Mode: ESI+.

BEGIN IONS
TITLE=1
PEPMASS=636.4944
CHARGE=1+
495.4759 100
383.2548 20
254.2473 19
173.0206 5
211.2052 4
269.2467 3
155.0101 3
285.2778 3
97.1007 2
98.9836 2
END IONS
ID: Ion C34H71NO7P+, likely [M+H]+ of C34H70NO7P; structure open. Likely class: Glycerophospholipids. It comes off at 19.0 min.
Fragment ions: 495.4759 C32H63O3+; 383.2548 C18H40O6P+; 254.2473 C16H32NO+; 211.2052 C14H27O+; 173.0206 C3H10O6P+

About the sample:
Source given for the study: soil microbial community
Instrument: LTQ Orbitrap Velos Pro
Time: 10 min after wet-up
Material: arid grassland soil
Treatment: rewetting with water to 19% gravimetric water
Method: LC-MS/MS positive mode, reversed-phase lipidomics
Project: Influence of drought and wet-up on the soil lipidome (PNNL Soils SFA)
Tags: soil lipidomics, drought, wet-up
MassIVE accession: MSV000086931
